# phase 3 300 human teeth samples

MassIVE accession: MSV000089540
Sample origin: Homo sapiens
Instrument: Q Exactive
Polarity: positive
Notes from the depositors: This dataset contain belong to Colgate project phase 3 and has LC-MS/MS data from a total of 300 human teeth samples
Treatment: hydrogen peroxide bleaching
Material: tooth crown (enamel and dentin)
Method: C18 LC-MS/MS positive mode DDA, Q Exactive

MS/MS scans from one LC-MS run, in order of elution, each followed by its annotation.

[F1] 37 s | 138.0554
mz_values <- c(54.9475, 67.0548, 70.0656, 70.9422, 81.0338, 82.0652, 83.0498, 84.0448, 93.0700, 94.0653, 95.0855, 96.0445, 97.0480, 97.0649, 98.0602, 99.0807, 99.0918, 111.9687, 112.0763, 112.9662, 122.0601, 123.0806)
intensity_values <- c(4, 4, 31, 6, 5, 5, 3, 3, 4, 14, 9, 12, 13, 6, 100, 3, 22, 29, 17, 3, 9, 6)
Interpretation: Composition C7H8NO2+; not identified further.
Peak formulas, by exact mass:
96.0445 = C5H6NO+ (loss of C2H2O)
94.0653 = C6H8N+ (loss of CO2)
82.0652 = C5H8N+ (loss of C2O2)
81.0338 = C5H5O+ (loss of C2H3NO)
67.0548 = C5H7+ (loss of C2HNO2)

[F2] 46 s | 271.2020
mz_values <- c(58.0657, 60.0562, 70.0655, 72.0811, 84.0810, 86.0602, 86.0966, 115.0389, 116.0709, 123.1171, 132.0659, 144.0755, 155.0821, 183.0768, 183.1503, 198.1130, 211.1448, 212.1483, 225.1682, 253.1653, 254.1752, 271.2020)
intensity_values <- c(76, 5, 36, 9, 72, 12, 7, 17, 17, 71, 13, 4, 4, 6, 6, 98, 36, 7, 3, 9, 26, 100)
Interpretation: Ion C14H27N2O3+, likely [M+H]+ of C14H26N2O3; structure open.
Peak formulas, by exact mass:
271.2020 = C14H27N2O3+ (precursor)
254.1752 = C14H24NO3+ (loss of NH3)
211.1448 = C11H19N2O2+ (loss of C3H8O)
198.1130 = C10H16NO3+ (loss of C4H11N)
183.1503 = C10H19N2O+ (loss of C4H8O2)
155.0821 = C7H11N2O2+
132.0659 = C5H10NO3+
123.1171 = C9H15+
116.0709 = C5H10NO2+
115.0389 = C5H7O3+
86.0966 = C5H12N+
86.0602 = C4H8NO+
84.0810 = C5H10N+
72.0811 = C4H10N+
70.0655 = C4H8N+
58.0657 = C3H8N+
Ranked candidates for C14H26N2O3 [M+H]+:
COC(=O)CCC(=O)NC1CC(C)(C)NC(C)(C)C1 0.19
CC1(C)CC(NC(=O)CCCC(=O)O)CC(C)(C)N1 0.13
something else 0.68

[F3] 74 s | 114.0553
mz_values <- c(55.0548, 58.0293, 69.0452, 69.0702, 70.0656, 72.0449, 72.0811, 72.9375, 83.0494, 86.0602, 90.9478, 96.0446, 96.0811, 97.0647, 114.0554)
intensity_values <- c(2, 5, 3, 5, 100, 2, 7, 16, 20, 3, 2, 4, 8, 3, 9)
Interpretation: Ion C5H8NO2+, likely [M+H]+ of C5H7NO2; structure open.
Peak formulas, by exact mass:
114.0554 = C5H8NO2+ (precursor)
70.0656 = C4H8N+ (loss of CO2)
58.0293 = C2H4NO+ (loss of C3H4O)

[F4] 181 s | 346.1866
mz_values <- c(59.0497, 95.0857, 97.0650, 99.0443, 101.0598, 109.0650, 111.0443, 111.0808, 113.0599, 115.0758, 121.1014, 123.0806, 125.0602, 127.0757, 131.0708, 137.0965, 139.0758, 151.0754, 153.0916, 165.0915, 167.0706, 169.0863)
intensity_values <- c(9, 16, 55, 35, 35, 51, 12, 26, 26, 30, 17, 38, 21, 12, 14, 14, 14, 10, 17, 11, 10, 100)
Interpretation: Ion C16H28NO7+, likely [M+NH4]+ of C16H24O7; structure open.
Peak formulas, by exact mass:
169.0863 = C9H13O3+
167.0706 = C9H11O3+
165.0915 = C10H13O2+
153.0916 = C9H13O2+
151.0754 = C9H11O2+
139.0758 = C8H11O2+
137.0965 = C9H13O+
131.0708 = C6H11O3+
127.0757 = C7H11O2+
125.0602 = C7H9O2+
121.1014 = C9H13+
115.0758 = C6H11O2+
113.0599 = C6H9O2+
111.0808 = C7H11O+
111.0443 = C6H7O2+
109.0650 = C7H9O+
101.0598 = C5H9O2+
99.0443 = C5H7O2+
97.0650 = C6H9O+
95.0857 = C7H11+
59.0497 = C3H7O+

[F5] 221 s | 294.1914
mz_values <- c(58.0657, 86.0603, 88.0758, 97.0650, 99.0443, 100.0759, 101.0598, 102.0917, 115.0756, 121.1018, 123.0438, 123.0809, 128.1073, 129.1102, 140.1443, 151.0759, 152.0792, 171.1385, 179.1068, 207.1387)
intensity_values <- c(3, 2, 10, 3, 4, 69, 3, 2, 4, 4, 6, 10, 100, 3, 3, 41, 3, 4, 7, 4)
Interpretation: Composition C13H28NO6+; not identified further. Another ion of the same compound would help confirm this.
Peak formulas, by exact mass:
179.1068 = C11H15O2+
151.0759 = C9H11O2+
128.1073 = C7H14NO+
123.0438 = C7H7O2+
121.1018 = C9H13+
115.0756 = C6H11O2+
100.0759 = C5H10NO+
88.0758 = C4H10NO+
